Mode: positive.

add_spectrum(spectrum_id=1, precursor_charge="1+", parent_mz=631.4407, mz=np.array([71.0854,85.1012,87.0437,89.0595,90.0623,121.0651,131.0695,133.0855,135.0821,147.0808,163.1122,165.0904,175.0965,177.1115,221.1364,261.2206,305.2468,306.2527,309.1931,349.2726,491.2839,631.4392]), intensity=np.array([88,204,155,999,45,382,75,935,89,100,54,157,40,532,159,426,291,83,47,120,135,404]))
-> C34H63O10+; most likely C34H62O10 as [M+H]+. No structure assigned. Observed at 623 s.
Assigned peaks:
631.4392: precursor
491.2839: C24H43O10+
349.2726: C22H37O3+
309.1931: C14H29O7+
305.2468: C20H33O2+
261.2206: C18H29O+
175.0965: C8H15O4+
165.0904: C10H13O2+
163.1122: C11H15O+
147.0808: C10H11O+
131.0695: C6H11O3+
121.0651: C8H9O+
87.0437: C4H7O2+
85.1012: C6H13+
71.0854: C5H11+
Chance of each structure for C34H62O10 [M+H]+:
CCCCCCCCCCc1ccc(OCCOCCOCCOCCOCCOCCOCCOCCOCCO)cc1 (in silico) (0.10)
not listed (0.90)

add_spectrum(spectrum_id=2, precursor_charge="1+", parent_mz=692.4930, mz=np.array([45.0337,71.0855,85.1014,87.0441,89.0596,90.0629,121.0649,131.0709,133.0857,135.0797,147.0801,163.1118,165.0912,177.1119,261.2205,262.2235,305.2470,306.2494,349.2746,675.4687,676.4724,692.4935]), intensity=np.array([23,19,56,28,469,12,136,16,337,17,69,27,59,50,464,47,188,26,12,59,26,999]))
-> C36H70NO11+; most likely C36H66O11 as [M+NH4]+. No structure assigned. Observed at 622 s.
Assigned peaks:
692.4935: precursor
675.4687: C36H67O11+
305.2470: C20H33O2+
261.2205: C18H29O+
177.1119: C8H17O4+
165.0912: C10H13O2+
163.1118: C11H15O+
147.0801: C10H11O+
133.0857: C6H13O3+
121.0649: C8H9O+
89.0596: C4H9O2+
87.0441: C4H7O2+
85.1014: C6H13+
71.0855: C5H11+
45.0337: C2H5O+
Chance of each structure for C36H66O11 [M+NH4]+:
CCCCCCCCCCc1ccc(OCCOCCOCCOCCOCCOCCOCCOCCOCCOCCO)cc1 (in silico) (0.11)
CCCCCCCCCCc1ccccc1OCCOCCOCCOCCOCCOCCOCCOCCOCCOCCO (0.03)
not listed (0.86)

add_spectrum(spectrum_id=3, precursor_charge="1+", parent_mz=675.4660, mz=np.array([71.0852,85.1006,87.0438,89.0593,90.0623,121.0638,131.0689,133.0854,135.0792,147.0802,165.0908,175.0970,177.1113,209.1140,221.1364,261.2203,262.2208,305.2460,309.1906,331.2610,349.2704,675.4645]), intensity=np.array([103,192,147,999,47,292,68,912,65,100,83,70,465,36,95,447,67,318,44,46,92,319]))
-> C36H67O11+; most likely C36H66O11 as [M+H]+. No structure assigned. Observed at 623 s.
Assigned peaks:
675.4645: precursor
349.2704: C22H37O3+
331.2610: C22H35O2+
309.1906: C14H29O7+
305.2460: C20H33O2+
261.2203: C18H29O+
221.1364: C10H21O5+
177.1113: C8H17O4+
175.0970: C8H15O4+
165.0908: C10H13O2+
147.0802: C10H11O+
135.0792: C9H11O+
133.0854: C6H13O3+
131.0689: C6H11O3+
121.0638: C8H9O+
89.0593: C4H9O2+
87.0438: C4H7O2+
85.1006: C6H13+
71.0852: C5H11+
Chance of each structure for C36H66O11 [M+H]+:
CCCCCCCCCCc1ccc(OCCOCCOCCOCCOCCOCCOCCOCCOCCOCCO)cc1 (in silico) (0.12)
CCCCCCCCCCc1ccccc1OCCOCCOCCOCCOCCOCCOCCOCCOCCOCCO (0.07)
not listed (0.81)

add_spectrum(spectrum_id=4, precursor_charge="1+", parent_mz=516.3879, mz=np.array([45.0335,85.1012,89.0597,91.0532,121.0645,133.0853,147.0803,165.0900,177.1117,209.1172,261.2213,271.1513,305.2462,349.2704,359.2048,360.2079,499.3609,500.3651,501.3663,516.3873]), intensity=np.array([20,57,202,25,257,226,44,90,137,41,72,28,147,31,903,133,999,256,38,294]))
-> C28H54NO7+; most likely C28H50O7 as [M+NH4]+. No structure assigned. Observed at 631 s.
Assigned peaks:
516.3873: precursor
499.3609: C28H51O7+
359.2048: C18H31O7+
261.2213: C18H29O+
209.1172: C12H17O3+
165.0900: C10H13O2+
147.0803: C10H11O+
121.0645: C8H9O+
85.1012: C6H13+
Chance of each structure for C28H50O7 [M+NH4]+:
CCCCCCCCCCc1ccc(OCCOCCOCCOCCOCCOCCO)cc1 (0.20)
not listed (0.80)

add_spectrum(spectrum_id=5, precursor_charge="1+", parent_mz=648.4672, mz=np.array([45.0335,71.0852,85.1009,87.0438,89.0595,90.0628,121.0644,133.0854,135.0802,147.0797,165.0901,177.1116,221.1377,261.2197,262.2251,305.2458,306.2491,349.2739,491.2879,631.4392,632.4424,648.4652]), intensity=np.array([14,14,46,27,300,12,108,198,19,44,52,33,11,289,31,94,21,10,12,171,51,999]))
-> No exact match. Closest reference: Nonoxynol-9, CCCCCCCCCc1ccc(OCCOCCOCCOCCOCCOCCOCCOCCOCCO)cc1 ([M+NH4]+ 634.4525), shifted by +14.0157 (+CH2). (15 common, 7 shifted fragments) That gives C34H62O10 ([M+NH4]+). Suggests one more CH2 (methylated form or homolog). The scaffold is a hypothesis. Observed at 623 s.
Assigned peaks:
648.4652: precursor
631.4392: C34H63O10+
491.2879: C24H43O10+
349.2739: C22H37O3+
305.2458: C20H33O2+
261.2197: C18H29O+
165.0901: C10H13O2+
147.0797: C10H11O+
135.0802: C9H11O+
121.0644: C8H9O+
87.0438: C4H7O2+
85.1009: C6H13+
71.0852: C5H11+

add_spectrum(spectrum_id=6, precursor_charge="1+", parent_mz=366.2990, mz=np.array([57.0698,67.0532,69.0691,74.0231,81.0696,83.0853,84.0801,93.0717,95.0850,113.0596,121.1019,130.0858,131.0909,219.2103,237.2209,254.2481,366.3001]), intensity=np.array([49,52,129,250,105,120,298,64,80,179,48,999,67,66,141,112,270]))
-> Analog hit: 3-hydroxyhexadecanoyl proline | CCCCCCCCCCCCCC(O)CC(=O)N1CCCC1C(=O)O | [M+H-H2O]+ | delta +14.0157 | +CH2. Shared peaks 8, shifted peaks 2. Ion formula C22H40NO3+. The scaffold is a hypothesis. Observed at 641 s.
Assigned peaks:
366.3001: precursor
237.2209: C16H29O+
219.2103: C16H27+
130.0858: C6H12NO2+
121.1019: C9H13+
95.0850: C7H11+
84.0801: C5H10N+
83.0853: C6H11+
81.0696: C6H9+
69.0691: C5H9+
67.0532: C5H7+
57.0698: C4H9+

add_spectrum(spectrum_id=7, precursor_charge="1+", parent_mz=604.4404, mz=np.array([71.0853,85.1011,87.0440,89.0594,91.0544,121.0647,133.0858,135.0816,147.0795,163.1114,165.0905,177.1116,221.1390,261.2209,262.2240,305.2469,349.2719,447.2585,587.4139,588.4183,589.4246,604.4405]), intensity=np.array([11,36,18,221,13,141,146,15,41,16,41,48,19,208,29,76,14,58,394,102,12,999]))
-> C32H62NO9+; most likely C32H58O9 as [M+NH4]+. No structure assigned. Observed at 624 s.
Assigned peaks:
604.4405: precursor
587.4139: C32H59O9+
447.2585: C22H39O9+
305.2469: C20H33O2+
261.2209: C18H29O+
165.0905: C10H13O2+
147.0795: C10H11O+
121.0647: C8H9O+
87.0440: C4H7O2+
85.1011: C6H13+
Chance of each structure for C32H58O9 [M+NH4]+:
CCCCCCCCCCc1ccc(OCCOCCOCCOCCOCCOCCOCCOCCO)cc1 (in silico) (0.10)
not listed (0.90)

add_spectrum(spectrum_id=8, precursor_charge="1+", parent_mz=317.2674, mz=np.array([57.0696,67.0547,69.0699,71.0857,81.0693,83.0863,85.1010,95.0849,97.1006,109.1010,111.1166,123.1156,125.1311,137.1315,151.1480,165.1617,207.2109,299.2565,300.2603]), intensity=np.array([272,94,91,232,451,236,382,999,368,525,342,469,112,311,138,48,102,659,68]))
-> Lipid MG 15:0 (C18H36O4, [M+H]+); chains and positions are not fixed. Observed at 637 s.
Assigned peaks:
299.2565: C18H35O3+
207.2109: C15H27+
151.1480: C11H19+
137.1315: C10H17+
125.1311: C9H17+
123.1156: C9H15+
111.1166: C8H15+
109.1010: C8H13+
97.1006: C7H13+
95.0849: C7H11+
85.1010: C6H13+
83.0863: C6H11+
81.0693: C6H9+
71.0857: C5H11+
69.0699: C5H9+
67.0547: C5H7+
57.0696: C4H9+

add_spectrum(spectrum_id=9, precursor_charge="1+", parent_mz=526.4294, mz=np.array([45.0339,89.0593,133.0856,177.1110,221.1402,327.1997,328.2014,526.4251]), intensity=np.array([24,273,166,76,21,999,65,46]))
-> C27H60NO8+; most likely C27H56O8 as [M+NH4]+. No structure assigned. Observed at 641 s.
Assigned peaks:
526.4251: precursor
327.1997: C14H31O8+
Chance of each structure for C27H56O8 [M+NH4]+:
CCCCCCCCCCCC(C)OCCOCCOCCOCCOCCOCCOCCO (in silico) (0.07)
CCCCCCCCCCCCCOCCOCCOCCOCCOCCOCCOCCO (0.07)
not listed (0.86)

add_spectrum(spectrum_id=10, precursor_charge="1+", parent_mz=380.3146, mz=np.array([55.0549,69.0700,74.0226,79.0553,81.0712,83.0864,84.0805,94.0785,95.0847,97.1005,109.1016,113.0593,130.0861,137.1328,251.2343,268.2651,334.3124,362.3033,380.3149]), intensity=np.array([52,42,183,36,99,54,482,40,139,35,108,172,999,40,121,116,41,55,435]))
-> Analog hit: FA 17:1 amide of leucine | [M+H]+ | delta -2.0157 | -H2. (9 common, 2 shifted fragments) Ion C23H42NO3+, neutral C23H41NO3. The formula is firmer than the structure. Observed at 654 s.
Assigned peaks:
380.3149: precursor
251.2343: C17H31O+
137.1328: C10H17+
130.0861: C6H12NO2+
109.1016: C8H13+
97.1005: C7H13+
95.0847: C7H11+
84.0805: C5H10N+
83.0864: C6H11+
81.0712: C6H9+
79.0553: C6H7+
69.0700: C5H9+
55.0549: C4H7+

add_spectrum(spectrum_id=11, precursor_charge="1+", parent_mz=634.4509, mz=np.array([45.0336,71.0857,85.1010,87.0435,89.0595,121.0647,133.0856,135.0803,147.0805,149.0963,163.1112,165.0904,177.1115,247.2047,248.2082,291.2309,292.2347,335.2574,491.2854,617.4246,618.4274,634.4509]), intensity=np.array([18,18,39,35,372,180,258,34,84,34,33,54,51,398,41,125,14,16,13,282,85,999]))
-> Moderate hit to Nonoxynol-9, CCCCCCCCCc1ccc(OCCOCCOCCOCCOCCOCCOCCOCCOCCO)cc1; C33H60O10 as [M+NH4]+. The formula is firmer than the structure. Observed at 610 s.
Assigned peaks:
634.4509: precursor
617.4246: C33H61O10+
491.2854: C24H43O10+
335.2574: C21H35O3+
291.2309: C19H31O2+
247.2047: C17H27O+
177.1115: C8H17O4+
165.0904: C10H13O2+
163.1112: C11H15O+
149.0963: C10H13O+
147.0805: C10H11O+
135.0803: C9H11O+
133.0856: C6H13O3+
121.0647: C8H9O+
89.0595: C4H9O2+
87.0435: C4H7O2+
85.1010: C6H13+
71.0857: C5H11+

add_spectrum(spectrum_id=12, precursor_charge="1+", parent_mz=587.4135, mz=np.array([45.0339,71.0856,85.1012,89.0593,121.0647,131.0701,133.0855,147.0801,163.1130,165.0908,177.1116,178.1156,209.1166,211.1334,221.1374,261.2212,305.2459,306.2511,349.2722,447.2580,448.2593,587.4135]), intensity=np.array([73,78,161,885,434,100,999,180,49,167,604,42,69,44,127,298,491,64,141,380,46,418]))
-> C32H59O9+; most likely C32H58O9 as [M+H]+. No structure assigned. Observed at 624 s.
Assigned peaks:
587.4135: precursor
447.2580: C22H39O9+
349.2722: C22H37O3+
305.2459: C20H33O2+
261.2212: C18H29O+
211.1334: C12H19O3+
209.1166: C12H17O3+
165.0908: C10H13O2+
163.1130: C11H15O+
147.0801: C10H11O+
131.0701: C6H11O3+
121.0647: C8H9O+
85.1012: C6H13+
71.0856: C5H11+
45.0339: C2H5O+
Chance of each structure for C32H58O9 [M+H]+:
CCCCCCCCCCc1ccc(OCCOCCOCCOCCOCCOCCOCCOCCO)cc1 (in silico) (0.13)
not listed (0.87)

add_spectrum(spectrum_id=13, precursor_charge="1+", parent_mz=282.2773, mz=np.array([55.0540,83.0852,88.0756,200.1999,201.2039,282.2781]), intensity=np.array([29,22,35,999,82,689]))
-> C18H36NO+; most likely C18H35NO as [M+H]+. No structure assigned. Observed at 636 s.
Assigned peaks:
282.2781: precursor
200.1999: C12H26NO+
Chance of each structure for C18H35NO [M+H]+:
N-cyclohexyldodecanamide, CCCCCCCCCCCC(=O)NC1CCCCC1 (0.46)
not listed (0.54)

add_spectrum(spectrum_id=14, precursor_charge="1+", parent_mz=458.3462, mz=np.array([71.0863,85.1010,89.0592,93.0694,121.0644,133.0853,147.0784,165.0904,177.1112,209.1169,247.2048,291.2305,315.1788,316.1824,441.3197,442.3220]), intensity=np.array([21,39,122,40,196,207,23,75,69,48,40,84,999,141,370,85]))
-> C25H48NO6+; most likely C25H44O6 as [M+NH4]+. No structure assigned. Observed at 615 s.
Assigned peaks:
441.3197: C25H45O6+
315.1788: C16H27O6+
209.1169: C12H17O3+
165.0904: C10H13O2+
121.0644: C8H9O+
Chance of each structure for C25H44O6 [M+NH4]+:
CCCCCCC(C)(C)c1ccc(OCCOCCOCCOCCOCCO)cc1 (0.50)
CCCCCCCCCc1ccc(OCCOCCOCCOCCOCCO)cc1 (0.06)
CCC(C)CCC(CC)c1ccc(OCCOCCOCCOCCOCCO)cc1 (0.04)
CCCCCC(C)(CC)c1ccc(OCCOCCOCCOCCOCCO)cc1 (0.04)
not listed (0.36)

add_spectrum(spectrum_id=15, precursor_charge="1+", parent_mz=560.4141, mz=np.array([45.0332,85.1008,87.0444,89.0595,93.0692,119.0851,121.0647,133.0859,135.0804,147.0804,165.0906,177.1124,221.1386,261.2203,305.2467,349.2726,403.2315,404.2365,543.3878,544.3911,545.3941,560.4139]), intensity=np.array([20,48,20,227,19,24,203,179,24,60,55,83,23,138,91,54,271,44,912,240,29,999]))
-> C30H58NO8+; most likely C30H54O8 as [M+NH4]+. No structure assigned. Observed at 626 s.
Assigned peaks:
560.4139: precursor
543.3878: C30H55O8+
403.2315: C20H35O8+
305.2467: C20H33O2+
261.2203: C18H29O+
165.0906: C10H13O2+
147.0804: C10H11O+
121.0647: C8H9O+
85.1008: C6H13+

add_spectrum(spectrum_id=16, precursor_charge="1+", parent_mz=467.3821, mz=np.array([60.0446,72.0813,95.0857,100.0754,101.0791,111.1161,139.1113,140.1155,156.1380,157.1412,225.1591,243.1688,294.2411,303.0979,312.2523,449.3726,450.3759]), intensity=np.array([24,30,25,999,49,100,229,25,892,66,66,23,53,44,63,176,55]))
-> Tentative composition C27H51N2O4+. Observed at 655 s.
Assigned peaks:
449.3726: C27H49N2O3+
312.2523: C18H34NO3+
294.2411: C18H32NO2+
225.1591: C12H21N2O2+
156.1380: C9H18NO+
139.1113: C9H15O+
111.1161: C8H15+
100.0754: C5H10NO+

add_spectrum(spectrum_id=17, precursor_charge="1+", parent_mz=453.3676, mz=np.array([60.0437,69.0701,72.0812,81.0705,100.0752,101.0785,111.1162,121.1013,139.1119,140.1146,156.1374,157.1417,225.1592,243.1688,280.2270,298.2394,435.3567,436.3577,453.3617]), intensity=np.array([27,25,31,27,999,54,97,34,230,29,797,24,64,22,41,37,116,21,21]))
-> Tentative composition C26H49N2O4+. Observed at 639 s.
Assigned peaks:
435.3567: C26H47N2O3+
280.2270: C17H30NO2+
225.1592: C12H21N2O2+
156.1374: C9H18NO+
139.1119: C9H15O+
111.1162: C8H15+
100.0752: C5H10NO+

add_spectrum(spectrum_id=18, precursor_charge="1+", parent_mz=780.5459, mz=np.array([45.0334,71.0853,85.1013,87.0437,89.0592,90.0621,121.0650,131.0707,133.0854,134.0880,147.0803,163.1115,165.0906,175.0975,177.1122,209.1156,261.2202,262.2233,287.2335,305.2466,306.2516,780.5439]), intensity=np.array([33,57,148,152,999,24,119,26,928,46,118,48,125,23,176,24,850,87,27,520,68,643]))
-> C40H78NO13+; most likely C40H74O13 as [M+NH4]+. No structure assigned. Observed at 620 s.
Assigned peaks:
780.5439: precursor
305.2466: C20H33O2+
261.2202: C18H29O+
177.1122: C8H17O4+
165.0906: C10H13O2+
163.1115: C11H15O+
147.0803: C10H11O+
133.0854: C6H13O3+
121.0650: C8H9O+
89.0592: C4H9O2+
87.0437: C4H7O2+
85.1013: C6H13+
71.0853: C5H11+
Chance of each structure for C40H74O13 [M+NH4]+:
CCCCCCCCCCc1ccc(OCCOCCOCCOCCOCCOCCOCCOCCOCCOCCOCCOCCO)cc1 (in silico) (0.13)
not listed (0.87)

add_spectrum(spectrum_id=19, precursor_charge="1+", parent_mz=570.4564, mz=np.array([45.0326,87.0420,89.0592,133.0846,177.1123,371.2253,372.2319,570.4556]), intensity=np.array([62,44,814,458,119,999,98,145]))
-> C29H64NO9+; most likely C29H60O9 as [M+NH4]+. No structure assigned. Likely class: Organooxygen compounds. Observed at 644 s.
Assigned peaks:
570.4556: precursor
371.2253: C16H35O9+
177.1123: C8H17O4+
133.0846: C6H13O3+
89.0592: C4H9O2+
45.0326: C2H5O+
Chance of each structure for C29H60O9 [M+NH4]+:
CCCCCCCCCCCC(C)OCCOCCOCCOCCOCCOCCOCCOCCO (0.26)
CCCCCCCCCCCCCOCCOCCOCCOCCOCCOCCOCCOCCO (0.14)
CCCCCCCCCCC(CC)OCCOCCOCCOCCOCCOCCOCCOCCO (in silico) (0.04)
CCCCCCC(CCCCCC)OCCOCCOCCOCCOCCOCCOCCOCCO (in silico) (0.03)
not listed (0.53)

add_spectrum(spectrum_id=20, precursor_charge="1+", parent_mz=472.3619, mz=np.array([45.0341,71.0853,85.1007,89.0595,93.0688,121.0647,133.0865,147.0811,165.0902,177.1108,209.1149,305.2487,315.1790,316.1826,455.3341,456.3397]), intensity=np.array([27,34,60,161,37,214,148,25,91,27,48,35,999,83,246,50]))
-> C26H50NO6+; most likely C26H46O6 as [M+NH4]+. No structure assigned. Observed at 633 s.
Assigned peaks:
455.3341: C26H47O6+
315.1790: C16H27O6+
209.1149: C12H17O3+
165.0902: C10H13O2+
121.0647: C8H9O+
85.1007: C6H13+
Chance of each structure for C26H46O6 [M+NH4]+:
CCCCCCCC(C)(C)c1ccc(OCCOCCOCCOCCOCCO)cc1 (in silico) (0.07)
CCCCCCCCCCc1ccc(OCCOCCOCCOCCOCCO)cc1 (in silico) (0.06)
not listed (0.87)

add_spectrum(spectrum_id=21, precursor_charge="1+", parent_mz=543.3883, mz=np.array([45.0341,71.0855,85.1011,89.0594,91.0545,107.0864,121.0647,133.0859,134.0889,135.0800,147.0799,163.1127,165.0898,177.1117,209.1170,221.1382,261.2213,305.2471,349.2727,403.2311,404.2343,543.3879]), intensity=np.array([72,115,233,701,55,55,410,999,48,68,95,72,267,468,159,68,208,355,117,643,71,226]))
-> C30H55O8+; most likely C30H54O8 as [M+H]+. No structure assigned. Observed at 624 s.
Assigned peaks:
543.3879: precursor
403.2311: C20H35O8+
349.2727: C22H37O3+
305.2471: C20H33O2+
261.2213: C18H29O+
209.1170: C12H17O3+
165.0898: C10H13O2+
163.1127: C11H15O+
147.0799: C10H11O+
135.0800: C9H11O+
121.0647: C8H9O+
107.0864: C8H11+
91.0545: C7H7+
85.1011: C6H13+
71.0855: C5H11+
45.0341: C2H5O+
Chance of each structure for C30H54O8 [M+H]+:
CCCCCCCCCCc1ccc(OCCOCCOCCOCCOCCOCCOCCO)cc1 (in silico) (0.11)
not listed (0.89)

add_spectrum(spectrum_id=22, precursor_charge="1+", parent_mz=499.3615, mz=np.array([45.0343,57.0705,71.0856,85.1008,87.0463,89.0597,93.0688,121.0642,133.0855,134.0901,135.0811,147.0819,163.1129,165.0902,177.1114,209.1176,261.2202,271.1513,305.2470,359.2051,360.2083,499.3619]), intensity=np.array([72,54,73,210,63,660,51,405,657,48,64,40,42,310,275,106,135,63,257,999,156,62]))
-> C28H51O7+; most likely C28H50O7 as [M+H]+. No structure assigned. Observed at 626 s.
Assigned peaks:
499.3619: precursor
359.2051: C18H31O7+
305.2470: C20H33O2+
271.1513: C14H23O5+
261.2202: C18H29O+
209.1176: C12H17O3+
165.0902: C10H13O2+
163.1129: C11H15O+
135.0811: C9H11O+
121.0642: C8H9O+
93.0688: C7H9+
85.1008: C6H13+
71.0856: C5H11+
57.0705: C4H9+
45.0343: C2H5O+
Chance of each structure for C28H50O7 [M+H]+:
CCCCCCCCCCc1ccc(OCCOCCOCCOCCOCCOCCO)cc1 (0.43)
not listed (0.57)

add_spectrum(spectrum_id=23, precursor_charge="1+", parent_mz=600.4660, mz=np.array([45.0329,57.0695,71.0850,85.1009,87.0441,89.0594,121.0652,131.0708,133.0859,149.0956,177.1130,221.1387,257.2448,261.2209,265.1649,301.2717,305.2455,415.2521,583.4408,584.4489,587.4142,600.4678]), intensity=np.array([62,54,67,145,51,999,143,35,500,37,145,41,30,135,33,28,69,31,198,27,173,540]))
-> C30H62O10, [M+NH4]+: Polidocanol or an isomer (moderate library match). CCCCCCCCCCCCOCCOCCOCCOCCOCCOCCOCCOCCOCCO The spectrum does not place double bonds or branches. Observed at 628 s.
Assigned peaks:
600.4678: precursor
583.4408: C30H63O10+
415.2521: C18H39O10+
301.2717: C18H37O3+
265.1649: C12H25O6+
257.2448: C16H33O2+
221.1387: C10H21O5+
177.1130: C8H17O4+
133.0859: C6H13O3+
131.0708: C6H11O3+
89.0594: C4H9O2+
87.0441: C4H7O2+
85.1009: C6H13+
71.0850: C5H11+
57.0695: C4H9+
45.0329: C2H5O+

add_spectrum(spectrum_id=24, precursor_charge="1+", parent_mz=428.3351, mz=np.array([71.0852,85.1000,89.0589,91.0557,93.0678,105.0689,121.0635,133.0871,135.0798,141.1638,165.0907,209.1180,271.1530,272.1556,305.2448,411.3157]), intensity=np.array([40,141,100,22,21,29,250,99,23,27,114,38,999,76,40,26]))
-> C24H46NO5+; most likely C24H42O5 as [M+NH4]+. No structure assigned. Observed at 634 s.
Assigned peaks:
271.1530: C14H23O5+
165.0907: C10H13O2+
121.0635: C8H9O+
85.1000: C6H13+

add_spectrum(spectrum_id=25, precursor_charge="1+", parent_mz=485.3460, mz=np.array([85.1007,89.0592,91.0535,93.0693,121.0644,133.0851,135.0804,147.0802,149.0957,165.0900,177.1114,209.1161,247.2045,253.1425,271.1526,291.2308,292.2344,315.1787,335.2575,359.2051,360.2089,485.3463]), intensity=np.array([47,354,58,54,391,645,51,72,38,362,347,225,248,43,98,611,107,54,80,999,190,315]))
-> C27H49O7+; most likely C27H48O7 as [M+H]+. No structure assigned. Likely class: Benzene and substituted derivatives. Observed at 613 s.
Assigned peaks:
485.3463: precursor
359.2051: C18H31O7+
335.2575: C21H35O3+
315.1787: C16H27O6+
291.2308: C19H31O2+
271.1526: C14H23O5+
253.1425: C14H21O4+
247.2045: C17H27O+
209.1161: C12H17O3+
165.0900: C10H13O2+
147.0802: C10H11O+
135.0804: C9H11O+
121.0644: C8H9O+
93.0693: C7H9+
91.0535: C7H7+
85.1007: C6H13+
Chance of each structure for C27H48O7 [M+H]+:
CCCCCCC(C)(C)c1ccc(OCCOCCOCCOCCOCCOCCO)cc1 (0.26)
CCCCCCCCCc1ccc(OCCOCCOCCOCCOCCOCCO)cc1 (0.05)
not listed (0.69)

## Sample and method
Sample origin: Streptomyces coelicolor
Acquired on: ESI-qQTOF Impact II
Genotype: heterologous expression of epn/tmc cluster
Strain: M1146-epn/tmc
Medium: A1 medium
Extract: ethyl acetate crude extract
Method: positive mode LC-MS/MS
Data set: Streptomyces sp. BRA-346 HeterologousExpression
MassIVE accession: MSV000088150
